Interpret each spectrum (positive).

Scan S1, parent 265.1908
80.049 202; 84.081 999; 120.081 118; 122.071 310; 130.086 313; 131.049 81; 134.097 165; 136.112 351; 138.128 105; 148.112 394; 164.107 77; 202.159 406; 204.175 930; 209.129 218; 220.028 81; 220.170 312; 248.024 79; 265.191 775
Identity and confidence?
Best ion formula, uncertain: C15H25N2O2+. Class: Carboxylic acids and derivatives. Eluted at 2.3 min.
Peak formulas, by exact mass: 80.049 = C5H6N+ | 84.081 = C5H10N+ | 120.081 = C8H10N+ | 130.086 = C6H12NO2+ | 131.049 = C9H7O+ | 134.097 = C9H12N+ | 136.112 = C9H14N+ | 138.128 = C9H16N+ | 148.112 = C10H14N+ | 164.107 = C10H14NO+ | 202.159 = C14H20N+ (loss of CH5NO2) | 204.175 = C14H22N+ (loss of CH3NO2) | 209.129 = C11H17N2O2+ (loss of C4H8) | 220.170 = C14H22NO+ (loss of CH3NO) | 265.191 = C15H25N2O2+ (precursor)

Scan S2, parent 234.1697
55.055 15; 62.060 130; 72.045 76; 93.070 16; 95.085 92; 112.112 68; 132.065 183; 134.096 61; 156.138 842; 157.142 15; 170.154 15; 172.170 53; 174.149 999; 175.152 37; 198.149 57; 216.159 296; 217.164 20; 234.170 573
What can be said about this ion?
Likely formula C11H23NO4 ([M+H]+, ion C11H24NO4+). Eluted at 1.9 min.
Peak formulas, by exact mass: 62.060 = C2H8NO+ | 72.045 = C3H6NO+ | 95.085 = C7H11+ | 112.112 = C7H14N+ | 132.065 = C5H10NO3+ | 134.096 = C9H12N+ | 156.138 = C9H18NO+ (loss of C2H6O3) | 172.170 = C10H22NO+ (loss of CH2O3) | 174.149 = C9H20NO2+ (loss of C2H4O2) | 198.149 = C11H20NO2+ (loss of 2 H2O) | 216.159 = C11H22NO3+ (loss of H2O) | 234.170 = C11H24NO4+ (precursor)
Ranked candidates for C11H23NO4 [M+H]+: CCCCCC(O)C(CC(=O)O)NCCO (in silico) 0.10 | something else 0.90

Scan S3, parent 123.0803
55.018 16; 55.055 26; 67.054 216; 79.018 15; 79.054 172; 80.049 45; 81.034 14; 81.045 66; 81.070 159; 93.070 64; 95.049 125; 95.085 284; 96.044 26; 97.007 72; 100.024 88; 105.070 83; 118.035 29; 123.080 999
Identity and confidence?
The ion is C8H11O+. Eluted at 2.1 min.
Peak formulas, by exact mass: 55.018 = C3H3O+ (loss of C5H8) | 55.055 = C4H7+ (loss of C4H4O) | 67.054 = C5H7+ (loss of C3H4O) | 79.018 = C5H3O+ (loss of C3H8) | 79.054 = C6H7+ (loss of C2H4O) | 81.034 = C5H5O+ (loss of C3H6) | 81.070 = C6H9+ (loss of C2H2O) | 93.070 = C7H9+ (loss of CH2O) | 95.049 = C6H7O+ (loss of C2H4) | 95.085 = C7H11+ (loss of CO) | 105.070 = C8H9+ (loss of H2O) | 123.080 = C8H11O+ (precursor)

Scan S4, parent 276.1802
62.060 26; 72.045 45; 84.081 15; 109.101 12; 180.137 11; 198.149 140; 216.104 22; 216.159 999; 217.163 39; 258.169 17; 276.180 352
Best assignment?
Likely formula C13H25NO5 ([M+H]+, ion C13H26NO5+). Eluted at 2.2 min.
Peak formulas, by exact mass: 72.045 = C3H6NO+ | 198.149 = C11H20NO2+ (loss of C2H6O3) | 216.159 = C11H22NO3+ (loss of C2H4O2) | 276.180 = C13H26NO5+ (precursor)

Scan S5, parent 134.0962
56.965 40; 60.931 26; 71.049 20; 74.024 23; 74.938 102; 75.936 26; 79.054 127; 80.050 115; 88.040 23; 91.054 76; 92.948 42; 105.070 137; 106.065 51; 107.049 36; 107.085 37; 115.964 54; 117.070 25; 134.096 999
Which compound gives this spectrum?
The ion is C9H12N+. May be an in-source fragment. Eluted at 1.9 min.
Peak formulas, by exact mass: 79.054 = C6H7+ (loss of C3H5N) | 80.050 = C5H6N+ (loss of C4H6) | 91.054 = C7H7+ (loss of C2H5N) | 105.070 = C8H9+ (loss of CH3N) | 106.065 = C7H8N+ (loss of C2H4) | 107.085 = C8H11+ (loss of HCN) | 117.070 = C9H9+ (loss of NH3) | 134.096 = C9H12N+ (precursor)

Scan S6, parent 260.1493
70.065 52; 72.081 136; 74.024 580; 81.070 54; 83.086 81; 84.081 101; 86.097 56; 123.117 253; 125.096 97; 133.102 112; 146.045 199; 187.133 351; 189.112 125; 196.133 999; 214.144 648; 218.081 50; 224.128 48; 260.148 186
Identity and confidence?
Likely formula C12H21NO5 ([M+H]+, ion C12H22NO5+). Eluted at 2.2 min.
Peak formulas, by exact mass: 70.065 = C4H8N+ | 72.081 = C4H10N+ | 74.024 = C2H4NO2+ | 81.070 = C6H9+ | 83.086 = C6H11+ | 84.081 = C5H10N+ | 86.097 = C5H12N+ | 123.117 = C9H15+ | 125.096 = C8H13O+ | 133.102 = C10H13+ | 146.045 = C5H8NO4+ | 187.133 = C10H19O3+ (loss of C2H3NO2) | 189.112 = C9H17O4+ (loss of C3H5NO) | 196.133 = C11H18NO2+ (loss of CH2O2 + H2O) | 214.144 = C11H20NO3+ (loss of CH2O2) | 224.128 = C12H18NO3+ (loss of 2 H2O) | 260.148 = C12H22NO5+ (precursor)

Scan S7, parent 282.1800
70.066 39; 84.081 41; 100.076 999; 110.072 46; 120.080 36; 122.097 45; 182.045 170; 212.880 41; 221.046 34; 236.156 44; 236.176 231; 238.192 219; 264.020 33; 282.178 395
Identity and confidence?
The ion is C14H24N3O3+. Eluted at 2.0 min.
Peak formulas, by exact mass: 84.081 = C5H10N+ | 100.076 = C5H10NO+ | 110.072 = C5H8N3+ | 122.097 = C8H12N+ | 236.176 = C13H22N3O+ (loss of CH2O2) | 238.192 = C13H24N3O+ (loss of CO2) | 282.178 = C14H24N3O3+ (precursor)

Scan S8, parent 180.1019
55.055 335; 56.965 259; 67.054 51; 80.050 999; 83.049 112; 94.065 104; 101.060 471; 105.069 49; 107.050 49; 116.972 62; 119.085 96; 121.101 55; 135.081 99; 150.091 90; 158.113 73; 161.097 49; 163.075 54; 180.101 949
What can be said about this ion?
The ion is C10H14NO2+. Eluted at 2.1 min.
Peak formulas, by exact mass: 55.055 = C4H7+ | 67.054 = C5H7+ | 80.050 = C5H6N+ | 83.049 = C5H7O+ (loss of C5H7NO) | 94.065 = C6H8N+ (loss of C4H6O2) | 101.060 = C5H9O2+ (loss of C5H5N) | 105.069 = C8H9+ (loss of C2H5NO2) | 107.050 = C7H7O+ (loss of C3H7NO) | 119.085 = C9H11+ (loss of CH3NO2) | 121.101 = C9H13+ (loss of CHNO2) | 135.081 = C9H11O+ (loss of CH3NO) | 150.091 = C9H12NO+ (loss of CH2O) | 163.075 = C10H11O2+ (loss of NH3) | 180.101 = C10H14NO2+ (precursor)
Ranked candidates for C10H14NO2 [M]+: carboxybutylpyridinium, O=C(O)CCCC[n+]1ccccc1 0.29 | something else 0.71

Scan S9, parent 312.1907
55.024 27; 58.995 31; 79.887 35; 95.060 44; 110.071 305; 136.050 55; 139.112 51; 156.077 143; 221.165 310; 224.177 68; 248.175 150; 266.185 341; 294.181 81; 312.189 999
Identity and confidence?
Not annotated. Eluted at 1.7 min.

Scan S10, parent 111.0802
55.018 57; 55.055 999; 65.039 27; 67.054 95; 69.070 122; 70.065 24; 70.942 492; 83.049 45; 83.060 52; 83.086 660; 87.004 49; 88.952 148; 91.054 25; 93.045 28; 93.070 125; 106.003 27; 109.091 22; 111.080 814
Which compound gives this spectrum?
The ion is C7H11O+. Eluted at 1.8 min.
Peak formulas, by exact mass: 55.018 = C3H3O+ (loss of C4H8) | 55.055 = C4H7+ (loss of C3H4O) | 67.054 = C5H7+ (loss of C2H4O) | 69.070 = C5H9+ (loss of C2H2O) | 83.049 = C5H7O+ (loss of C2H4) | 83.086 = C6H11+ (loss of CO) | 93.070 = C7H9+ (loss of H2O) | 111.080 = C7H11O+ (precursor)

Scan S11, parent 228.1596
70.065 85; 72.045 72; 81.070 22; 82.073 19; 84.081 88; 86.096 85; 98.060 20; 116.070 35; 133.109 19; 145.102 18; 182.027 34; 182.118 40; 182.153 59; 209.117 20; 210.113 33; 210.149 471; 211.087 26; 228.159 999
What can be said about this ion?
The ion is C12H22NO3+. Eluted at 2.2 min.
Peak formulas, by exact mass: 70.065 = C4H8N+ | 72.045 = C3H6NO+ | 81.070 = C6H9+ | 84.081 = C5H10N+ | 86.096 = C5H12N+ | 98.060 = C5H8NO+ | 116.070 = C5H10NO2+ | 182.118 = C10H16NO2+ (loss of C2H6O) | 182.153 = C11H20NO+ (loss of CH2O2) | 210.149 = C12H20NO2+ (loss of H2O) | 228.159 = C12H22NO3+ (precursor)

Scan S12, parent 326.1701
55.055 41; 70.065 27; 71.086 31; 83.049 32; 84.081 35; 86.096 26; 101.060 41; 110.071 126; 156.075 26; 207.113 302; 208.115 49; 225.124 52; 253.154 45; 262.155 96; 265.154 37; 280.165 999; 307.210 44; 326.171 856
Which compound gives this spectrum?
Likely formula C15H23N3O5 ([M+H]+, ion C15H24N3O5+). Eluted at 1.9 min.
Peak formulas, by exact mass: 55.055 = C4H7+ | 101.060 = C5H9O2+ | 110.071 = C5H8N3+ | 207.113 = C11H15N2O2+ | 253.154 = C13H21N2O3+ (loss of C2H3NO2) | 262.155 = C14H20N3O2+ (loss of CH2O2 + H2O) | 280.165 = C14H22N3O3+ (loss of CH2O2) | 326.171 = C15H24N3O5+ (precursor)
Ranked candidates for C15H23N3O5 [M+H]+: O=C(O)CCCCCCCC(=O)NC(Cc1cnc[nH]1)C(=O)O (in silico) 0.15 | something else 0.85

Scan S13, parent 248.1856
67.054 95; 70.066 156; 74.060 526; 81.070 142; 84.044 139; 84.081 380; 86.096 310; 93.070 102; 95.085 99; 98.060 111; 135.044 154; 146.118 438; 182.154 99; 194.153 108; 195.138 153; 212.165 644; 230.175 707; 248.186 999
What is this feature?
Likely formula C12H25NO4 ([M+H]+, ion C12H26NO4+). Eluted at 2.2 min.
Peak formulas, by exact mass: 67.054 = C5H7+ | 70.066 = C4H8N+ | 74.060 = C3H8NO+ | 81.070 = C6H9+ | 84.044 = C4H6NO+ | 84.081 = C5H10N+ | 86.096 = C5H12N+ | 93.070 = C7H9+ | 95.085 = C7H11+ | 98.060 = C5H8NO+ | 146.118 = C7H16NO2+ | 182.154 = C11H20NO+ (loss of CH6O3) | 194.153 = C12H20NO+ (loss of 3 H2O) | 195.138 = C12H19O2+ (loss of 2 H2O + NH3) | 212.165 = C12H22NO2+ (loss of 2 H2O) | 230.175 = C12H24NO3+ (loss of H2O) | 248.186 = C12H26NO4+ (precursor)

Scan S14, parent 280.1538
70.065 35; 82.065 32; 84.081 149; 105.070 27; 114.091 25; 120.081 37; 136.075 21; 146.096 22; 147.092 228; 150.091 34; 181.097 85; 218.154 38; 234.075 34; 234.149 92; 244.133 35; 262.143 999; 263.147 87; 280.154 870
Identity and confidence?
The ion is C15H22NO4+. Eluted at 2.2 min.
Peak formulas, by exact mass: 84.081 = C5H10N+ | 234.149 = C14H20NO2+ (loss of CH2O2) | 262.143 = C15H20NO3+ (loss of H2O) | 280.154 = C15H22NO4+ (precursor)

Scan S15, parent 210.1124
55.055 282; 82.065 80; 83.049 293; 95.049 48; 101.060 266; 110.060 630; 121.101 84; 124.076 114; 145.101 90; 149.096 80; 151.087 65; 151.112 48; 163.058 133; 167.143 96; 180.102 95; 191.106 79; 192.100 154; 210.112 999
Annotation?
The ion is C11H16NO3+. Eluted at 2.2 min.
Peak formulas, by exact mass: 55.055 = C4H7+ | 82.065 = C5H8N+ | 83.049 = C5H7O+ | 95.049 = C6H7O+ | 101.060 = C5H9O2+ | 110.060 = C6H8NO+ | 121.101 = C9H13+ (loss of C2H3NO3) | 124.076 = C7H10NO+ (loss of C4H6O2) | 149.096 = C10H13O+ (loss of CH3NO2) | 151.112 = C10H15O+ (loss of CHNO2) | 180.102 = C10H14NO2+ (loss of CH2O) | 210.112 = C11H16NO3+ (precursor)

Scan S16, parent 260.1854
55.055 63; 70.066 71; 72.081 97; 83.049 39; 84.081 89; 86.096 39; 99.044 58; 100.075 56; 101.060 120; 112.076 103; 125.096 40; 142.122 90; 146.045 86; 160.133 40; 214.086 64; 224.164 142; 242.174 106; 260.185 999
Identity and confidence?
The ion is C13H26NO4+. Eluted at 2.2 min.
Peak formulas, by exact mass: 55.055 = C4H7+ | 70.066 = C4H8N+ | 72.081 = C4H10N+ | 83.049 = C5H7O+ | 84.081 = C5H10N+ | 86.096 = C5H12N+ | 99.044 = C5H7O2+ | 100.075 = C5H10NO+ | 101.060 = C5H9O2+ | 112.076 = C6H10NO+ | 125.096 = C8H13O+ | 142.122 = C8H16NO+ | 146.045 = C5H8NO4+ | 160.133 = C8H18NO2+ | 224.164 = C13H22NO2+ (loss of 2 H2O) | 242.174 = C13H24NO3+ (loss of H2O) | 260.185 = C13H26NO4+ (precursor)

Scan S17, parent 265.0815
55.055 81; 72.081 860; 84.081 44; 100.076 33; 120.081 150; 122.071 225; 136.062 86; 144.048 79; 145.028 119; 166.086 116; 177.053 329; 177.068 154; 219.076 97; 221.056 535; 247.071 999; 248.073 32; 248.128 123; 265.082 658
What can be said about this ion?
Best ion formula, uncertain: C12H13N2O5+. Eluted at 2.0 min.
Peak formulas, by exact mass: 55.055 = C4H7+ | 120.081 = C8H10N+ | 145.028 = C9H5O2+ | 166.086 = C9H12NO2+ (loss of C3HNO3) | 219.076 = C11H11N2O3+ (loss of CH2O2) | 221.056 = C10H9N2O4+ (loss of C2H4O) | 247.071 = C12H11N2O4+ (loss of H2O) | 265.082 = C12H13N2O5+ (precursor)

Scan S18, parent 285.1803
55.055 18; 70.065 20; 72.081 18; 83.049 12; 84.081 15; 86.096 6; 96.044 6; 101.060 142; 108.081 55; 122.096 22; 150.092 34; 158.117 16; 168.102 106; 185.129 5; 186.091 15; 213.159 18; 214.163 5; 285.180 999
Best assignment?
Best ion formula, uncertain: C14H25N2O4+. Eluted at 2.3 min.
Peak formulas, by exact mass: 55.055 = C4H7+ | 70.065 = C4H8N+ | 72.081 = C4H10N+ | 83.049 = C5H7O+ | 84.081 = C5H10N+ | 86.096 = C5H12N+ | 96.044 = C5H6NO+ | 101.060 = C5H9O2+ | 108.081 = C7H10N+ | 122.096 = C8H12N+ | 150.092 = C9H12NO+ | 158.117 = C8H16NO2+ | 168.102 = C9H14NO2+ | 186.091 = C12H12NO+ (loss of C2H13NO3) | 213.159 = C11H21N2O2+ (loss of C3H4O2) | 285.180 = C14H25N2O4+ (precursor)
Ranked candidates for C14H24N2O4 [M+H]+: O=C(O)CCCCN=CCCC=NCCCCC(=O)O (in silico) 0.13 | something else 0.87

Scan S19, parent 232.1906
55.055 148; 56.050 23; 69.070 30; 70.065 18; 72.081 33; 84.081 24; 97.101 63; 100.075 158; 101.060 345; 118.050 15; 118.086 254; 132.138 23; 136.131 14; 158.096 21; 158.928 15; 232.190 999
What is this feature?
Best ion formula, uncertain: C12H26NO3+. Eluted at 2.0 min.
Peak formulas, by exact mass: 55.055 = C4H7+ | 56.050 = C3H6N+ | 69.070 = C5H9+ | 70.065 = C4H8N+ | 72.081 = C4H10N+ | 84.081 = C5H10N+ | 97.101 = C7H13+ | 100.075 = C5H10NO+ | 101.060 = C5H9O2+ | 118.050 = C4H8NO3+ | 118.086 = C5H12NO2+ | 132.138 = C7H18NO+ | 232.190 = C12H26NO3+ (precursor)

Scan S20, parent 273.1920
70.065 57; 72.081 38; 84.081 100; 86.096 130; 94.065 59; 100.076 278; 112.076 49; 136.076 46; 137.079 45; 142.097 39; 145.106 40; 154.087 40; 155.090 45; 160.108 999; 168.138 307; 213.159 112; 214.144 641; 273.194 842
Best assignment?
Likely formula C12H24N4O3 ([M+H]+, ion C12H25N4O3+). Class: Carboxylic acids and derivatives. Eluted at 2.1 min.
Peak formulas, by exact mass: 70.065 = C4H8N+ | 84.081 = C5H10N+ | 86.096 = C5H12N+ | 94.065 = C6H8N+ | 100.076 = C5H10NO+ | 112.076 = C6H10NO+ | 136.076 = C8H10NO+ | 160.108 = C6H14N3O2+ | 168.138 = C10H18NO+ | 213.159 = C11H21N2O2+ (loss of CH4N2O) | 214.144 = C11H20NO3+ (loss of CH5N3) | 273.194 = C12H25N4O3+ (precursor)
Ranked candidates for C12H24N4O3 [M+H]+: CCC(C)C(NC(=O)CCCCNC(=N)N)C(=O)O (in silico) 0.18 | CC(C)CC(NC(=O)CCCCNC(=N)N)C(=O)O (in silico) 0.04 | something else 0.78

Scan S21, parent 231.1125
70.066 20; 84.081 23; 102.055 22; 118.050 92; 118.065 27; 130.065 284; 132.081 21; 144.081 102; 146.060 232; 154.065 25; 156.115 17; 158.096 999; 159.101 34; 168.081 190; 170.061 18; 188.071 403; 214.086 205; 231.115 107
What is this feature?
Level 2: Tetrahydroharman-3-carboxylic acid | C13H14N2O2 | [M+H]+ | CC1NC(C(=O)O)Cc2c1[nH]c1ccccc21. Class: Harmala alkaloids. Eluted at 1.9 min.
Peak formulas, by exact mass: 118.065 = C8H8N+ | 130.065 = C9H8N+ indolylmethyl (quinolinium) | 144.081 = C10H10N+ (loss of C3H5NO2) | 146.060 = C9H8NO+ (loss of C4H7NO) | 154.065 = C11H8N+ (loss of C2H7NO2) | 158.096 = C11H12N+ (loss of C2H3NO2) | 168.081 = C12H10N+ (loss of CH5NO2) | 188.071 = C11H10NO2+ (loss of C2H5N) | 214.086 = C13H12NO2+ (loss of NH3) | 231.115 = C13H15N2O2+ (precursor)

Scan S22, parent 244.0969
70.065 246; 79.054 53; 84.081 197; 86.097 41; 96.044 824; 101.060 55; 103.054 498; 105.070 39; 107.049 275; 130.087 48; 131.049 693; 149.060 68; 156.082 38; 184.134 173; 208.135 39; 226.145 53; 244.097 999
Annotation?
The ion is C14H14NO3+. Eluted at 2.2 min.
Peak formulas, by exact mass: 70.065 = C4H8N+ | 79.054 = C6H7+ | 96.044 = C5H6NO+ | 101.060 = C5H9O2+ | 103.054 = C8H7+ | 105.070 = C8H9+ | 107.049 = C7H7O+ | 131.049 = C9H7O+ | 149.060 = C9H9O2+ (loss of C5H5NO) | 244.097 = C14H14NO3+ (precursor)
Ranked candidates for C14H14NO3 [M]+: 2-(3-hydroxypyridin-1-ium-1-yl)-3-phenylpropanoate, O=C(O)C(Cc1ccccc1)[n+]1cccc(O)c1 0.30 | something else 0.70

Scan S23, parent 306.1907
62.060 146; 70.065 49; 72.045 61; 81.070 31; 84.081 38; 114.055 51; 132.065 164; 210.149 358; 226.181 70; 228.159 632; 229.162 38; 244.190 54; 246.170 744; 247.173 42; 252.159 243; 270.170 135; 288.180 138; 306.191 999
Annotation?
Likely formula C14H27NO6 ([M+H]+, ion C14H28NO6+). Eluted at 2.2 min.
Peak formulas, by exact mass: 62.060 = C2H8NO+ | 70.065 = C4H8N+ | 72.045 = C3H6NO+ | 81.070 = C6H9+ | 84.081 = C5H10N+ | 114.055 = C5H8NO2+ | 132.065 = C5H10NO3+ | 210.149 = C12H20NO2+ (loss of C2H8O4) | 226.181 = C13H24NO2+ (loss of CH4O4) | 228.159 = C12H22NO3+ (loss of C2H6O3) | 244.190 = C13H26NO3+ (loss of CH2O3) | 246.170 = C12H24NO4+ (loss of C2H4O2) | 252.159 = C14H22NO3+ (loss of 3 H2O) | 270.170 = C14H24NO4+ (loss of 2 H2O) | 288.180 = C14H26NO5+ (loss of H2O) | 306.191 = C14H28NO6+ (precursor)

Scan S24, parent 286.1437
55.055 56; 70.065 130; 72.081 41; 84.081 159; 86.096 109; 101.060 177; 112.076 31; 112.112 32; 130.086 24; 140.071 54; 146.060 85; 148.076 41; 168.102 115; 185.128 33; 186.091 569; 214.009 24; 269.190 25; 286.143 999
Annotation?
The ion is C17H20NO3+. Eluted at 2.3 min.
Peak formulas, by exact mass: 55.055 = C4H7+ | 70.065 = C4H8N+ | 72.081 = C4H10N+ | 84.081 = C5H10N+ | 86.096 = C5H12N+ | 101.060 = C5H9O2+ | 112.076 = C6H10NO+ | 112.112 = C7H14N+ | 130.086 = C6H12NO2+ | 140.071 = C7H10NO2+ | 146.060 = C9H8NO+ | 148.076 = C9H10NO+ | 168.102 = C9H14NO2+ | 186.091 = C12H12NO+ | 286.143 = C17H20NO3+ (precursor)

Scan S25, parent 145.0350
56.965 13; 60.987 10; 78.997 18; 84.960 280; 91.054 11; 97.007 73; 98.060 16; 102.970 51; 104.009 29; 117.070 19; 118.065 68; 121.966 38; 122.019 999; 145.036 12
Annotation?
No confident match or formula. Eluted at 2.0 min.

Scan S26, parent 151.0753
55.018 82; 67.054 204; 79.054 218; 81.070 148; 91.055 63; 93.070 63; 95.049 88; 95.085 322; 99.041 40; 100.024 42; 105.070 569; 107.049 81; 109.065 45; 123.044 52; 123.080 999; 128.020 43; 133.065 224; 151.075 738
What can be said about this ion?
The ion is C9H11O2+. Eluted at 2.1 min.
Peak formulas, by exact mass: 55.018 = C3H3O+ (loss of C6H8O) | 67.054 = C5H7+ (loss of C4H4O2) | 79.054 = C6H7+ (loss of C3H4O2) | 81.070 = C6H9+ (loss of C3H2O2) | 91.055 = C7H7+ (loss of C2H4O2) | 93.070 = C7H9+ (loss of C2H2O2) | 95.049 = C6H7O+ (loss of C3H4O) | 95.085 = C7H11+ (loss of C2O2) | 105.070 = C8H9+ (loss of CH2O2) | 107.049 = C7H7O+ (loss of C2H4O) | 109.065 = C7H9O+ (loss of C2H2O) | 123.044 = C7H7O2+ (loss of C2H4) | 123.080 = C8H11O+ (loss of CO) | 133.065 = C9H9O+ (loss of H2O) | 151.075 = C9H11O2+ (precursor)
Ranked candidates for C9H12O3 [M+H-H2O]+: 4-(cyclopenten-1-yl)-4-oxobutanoic acid, O=C(O)CCC(=O)C1=CCCC1 0.12 | 3-(4-oxocyclohex-2-en-1-yl)propanoic acid, O=C(O)CCC1C=CC(=O)CC1 0.08 | something else 0.80

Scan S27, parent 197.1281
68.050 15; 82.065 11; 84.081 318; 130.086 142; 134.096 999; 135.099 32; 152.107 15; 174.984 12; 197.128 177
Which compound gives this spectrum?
The ion is C10H17N2O2+. Class: Carboxylic acids and derivatives. Eluted at 1.9 min.
Peak formulas, by exact mass: 84.081 = C5H10N+ | 130.086 = C6H12NO2+ (loss of C4H5N) | 134.096 = C9H12N+ (loss of CH5NO2) | 197.128 = C10H17N2O2+ (precursor)

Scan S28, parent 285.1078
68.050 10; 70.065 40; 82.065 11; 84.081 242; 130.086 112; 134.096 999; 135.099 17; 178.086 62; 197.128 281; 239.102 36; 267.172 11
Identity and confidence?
Best formula C12H16N2O6 as [M+H]+; not identified further. Eluted at 1.9 min.
Peak formulas, by exact mass: 84.081 = C5H10N+ | 130.086 = C6H12NO2+ | 134.096 = C9H12N+ | 178.086 = C10H12NO2+ | 197.128 = C10H17N2O2+ (loss of C2O4)

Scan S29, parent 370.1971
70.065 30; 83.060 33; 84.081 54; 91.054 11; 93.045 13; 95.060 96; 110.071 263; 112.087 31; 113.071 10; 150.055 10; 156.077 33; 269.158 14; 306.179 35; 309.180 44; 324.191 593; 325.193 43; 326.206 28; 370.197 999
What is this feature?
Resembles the [M+H]+ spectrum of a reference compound (O=C(O)C(Cc1cnc[nH]1)NC1CCCC1, m/z 224.1394); the precursor differs by +C6H10O4. So [M+H]+ of C17H27N3O6. The link is tentative. Eluted at 2.1 min.
Peak formulas, by exact mass: 83.060 = C4H7N2+ | 95.060 = C5H7N2+ | 110.071 = C5H8N3+ | 112.087 = C5H10N3+ | 156.077 = C6H10N3O2+ | 324.191 = C16H26N3O4+ (loss of CH2O2) | 326.206 = C16H28N3O4+ (loss of CO2) | 370.197 = C17H28N3O6+ (precursor)

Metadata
Organism or sample type: Mus musculus
MS platform: Q Exactive
Study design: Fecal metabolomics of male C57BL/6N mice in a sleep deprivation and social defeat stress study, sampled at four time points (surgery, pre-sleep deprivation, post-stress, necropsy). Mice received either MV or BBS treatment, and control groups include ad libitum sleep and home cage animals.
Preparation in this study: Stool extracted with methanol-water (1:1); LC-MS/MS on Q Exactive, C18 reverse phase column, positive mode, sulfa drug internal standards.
Time: pre sleep deprivation
Treatment: BBS (control)
Method: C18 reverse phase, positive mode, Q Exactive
Material: stool
Extract: methanol-water (1:1)
Latitude and longitude as deposited: 42.06 N, 87.67 W
Sleep: ad libitum
Strain: C57BL/6N
Dataset: ONR Primary - Stool
Tags: sleep, GNPS, ONR, Stool, Metabolomics
MassIVE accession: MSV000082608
